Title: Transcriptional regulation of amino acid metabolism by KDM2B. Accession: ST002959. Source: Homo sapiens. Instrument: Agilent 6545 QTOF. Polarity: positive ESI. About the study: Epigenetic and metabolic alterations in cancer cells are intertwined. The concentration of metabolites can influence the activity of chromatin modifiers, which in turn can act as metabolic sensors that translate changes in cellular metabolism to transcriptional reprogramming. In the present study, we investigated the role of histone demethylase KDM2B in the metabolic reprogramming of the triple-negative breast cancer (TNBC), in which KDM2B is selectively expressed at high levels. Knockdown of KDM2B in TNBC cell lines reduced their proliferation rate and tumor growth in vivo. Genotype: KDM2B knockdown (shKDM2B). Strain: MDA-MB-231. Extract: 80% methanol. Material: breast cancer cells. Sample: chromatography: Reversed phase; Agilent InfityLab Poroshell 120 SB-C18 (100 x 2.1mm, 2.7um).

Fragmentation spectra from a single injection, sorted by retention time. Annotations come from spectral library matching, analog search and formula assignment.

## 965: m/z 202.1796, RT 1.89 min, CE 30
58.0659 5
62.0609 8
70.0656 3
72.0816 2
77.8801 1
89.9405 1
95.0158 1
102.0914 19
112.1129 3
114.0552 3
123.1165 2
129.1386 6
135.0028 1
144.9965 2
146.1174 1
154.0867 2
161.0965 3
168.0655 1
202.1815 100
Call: Ion formula C11H24NO2+; adduct and structure open. Confidence 0.99.
Peaks:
202.1815 C11H24NO2+ precursor
146.1174 C7H16NO2+
123.1165 C9H15+
112.1129 C7H14N+
102.0914 C5H12NO+
72.0816 C4H10N+
70.0656 C4H8N+
62.0609 C2H8NO+
58.0659 C3H8N+
Possible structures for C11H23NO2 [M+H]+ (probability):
4-Hydroxy-1-(2-hydroxyethyl)-2,2,6,6-tetramethylpiperidine, CC1(C)CC(O)CC(C)(C)N1CCO 0.16
not listed 0.84

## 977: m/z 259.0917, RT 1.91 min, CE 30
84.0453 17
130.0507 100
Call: Ion formula C10H15N2O6+; adduct and structure open. Confidence 1.00.
Peaks:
130.0507 C5H8NO3+
84.0453 C4H6NO+

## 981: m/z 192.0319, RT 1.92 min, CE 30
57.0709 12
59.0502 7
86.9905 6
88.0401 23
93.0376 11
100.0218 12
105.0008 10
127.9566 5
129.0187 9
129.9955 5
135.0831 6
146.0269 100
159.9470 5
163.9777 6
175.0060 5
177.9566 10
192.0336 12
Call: Ion C6H10NO4S+, likely [M+H]+ of C6H9NO4S; structure open. Likely class: Carboxylic acids and derivatives. Confidence 0.90.
Peaks:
192.0336 C6H10NO4S+ precursor
175.0060 C6H7O4S+
146.0269 C5H8NO2S+
129.9955 C4H4NO2S+
129.0187 C5H5O4+
105.0008 C3H5O2S+
100.0218 C4H6NS+
93.0376 C3H9OS+
88.0401 C3H6NO2+
86.9905 C3H3OS+
59.0502 C3H7O+
57.0709 C4H9+
Possible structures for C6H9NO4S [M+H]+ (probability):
2-methyl-1,3-thiazolidine-2,4-dicarboxylic acid, CC1(C(=O)O)NC(C(=O)O)CS1 0.50
2-(carboxymethyl)-1,3-thiazolidine-4-carboxylic acid, O=C(O)CC1NC(C(=O)O)CS1 0.08
2-methyl-1,3-thiazolidine-2,5-dicarboxylic acid, CC1(C(=O)O)NCC(C(=O)O)S1 0.05
thiomorpholine-3,5-dicarboxylic acid, O=C(O)C1CSCC(C(=O)O)N1 0.04
not listed 0.33

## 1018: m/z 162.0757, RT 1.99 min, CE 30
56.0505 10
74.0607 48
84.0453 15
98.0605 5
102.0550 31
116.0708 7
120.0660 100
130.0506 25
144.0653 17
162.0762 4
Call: Ion C6H12NO4+, likely [M+H]+ of C6H11NO4; structure open. Likely class: Carboxylic acids and derivatives. Confidence 0.98.
Peaks:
162.0762 C6H12NO4+ precursor
144.0653 C6H10NO3+
130.0506 C5H8NO3+
120.0660 C4H10NO3+
116.0708 C5H10NO2+
102.0550 C4H8NO2+
98.0605 C5H8NO+
84.0453 C4H6NO+
74.0607 C3H8NO+
56.0505 C3H6N+
Possible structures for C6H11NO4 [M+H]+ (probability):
N-acetyl-threonine, CC(=O)NC(C(=O)O)C(C)O 0.35
not listed 0.65

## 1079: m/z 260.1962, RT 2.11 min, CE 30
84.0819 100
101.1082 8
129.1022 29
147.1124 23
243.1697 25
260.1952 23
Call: C12H25N3O3, seen as [M+H]+. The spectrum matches H-Lys-Leu-OH, CC(C)CC(NC(=O)C(N)CCCCN)C(=O)O (MSI level 2). The spectrum does not separate it from Lysyl-Isoleucine (CCC(C)C(NC(=O)C(N)CCCCN)C(=O)O).
Peaks:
260.1952 C12H26N3O3+ precursor
147.1124 C6H15N2O2+
129.1022 C6H13N2O+
101.1082 C5H13N2+
84.0819 C5H10N+

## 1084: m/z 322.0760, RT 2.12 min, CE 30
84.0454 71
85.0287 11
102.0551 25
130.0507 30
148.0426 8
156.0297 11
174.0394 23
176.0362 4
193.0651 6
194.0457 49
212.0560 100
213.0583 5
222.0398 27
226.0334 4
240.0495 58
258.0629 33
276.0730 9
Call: Ion C11H16NO10+, likely [M+H]+ of C11H15NO10; structure open. Confidence 0.98.
Peaks:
276.0730 C10H14NO8+
222.0398 C10H8NO5+
212.0560 C9H10NO5+
194.0457 C9H8NO4+
174.0394 C6H8NO5+
156.0297 C6H6NO4+
130.0507 C5H8NO3+
102.0551 C4H8NO2+
85.0287 C4H5O2+
84.0454 C4H6NO+
Possible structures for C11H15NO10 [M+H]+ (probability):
O=C(O)CCC(NC(=O)CC(O)(CC(=O)O)C(=O)O)C(=O)O 0.30
O=C(O)CCC(NC(=O)C(O)(CC(=O)O)CC(=O)O)C(=O)O 0.23
NC(CCC(=O)O)C(=O)OC(CC(=O)O)(CC(=O)O)C(=O)O 0.05
not listed 0.42

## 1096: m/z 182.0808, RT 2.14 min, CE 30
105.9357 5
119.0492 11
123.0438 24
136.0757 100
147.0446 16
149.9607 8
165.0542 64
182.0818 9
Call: Putatively Tyrosine (C9H11NO3, [M+H]+): NC(Cc1ccc(O)cc1)C(=O)O.
Peaks:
182.0818 C9H12NO3+ precursor
165.0542 C9H9O3+
147.0446 C9H7O2+
136.0757 C8H10NO+
123.0438 C7H7O2+
119.0492 C8H7O+

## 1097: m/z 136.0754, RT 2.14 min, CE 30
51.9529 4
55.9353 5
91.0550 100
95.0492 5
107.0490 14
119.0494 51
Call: Ion formula C8H10NO+; adduct and structure open. Possibly formed in the source. Confidence 1.00.
Peaks:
119.0494 C8H7O+
107.0490 C7H7O+
95.0492 C6H7O+
91.0550 C7H7+
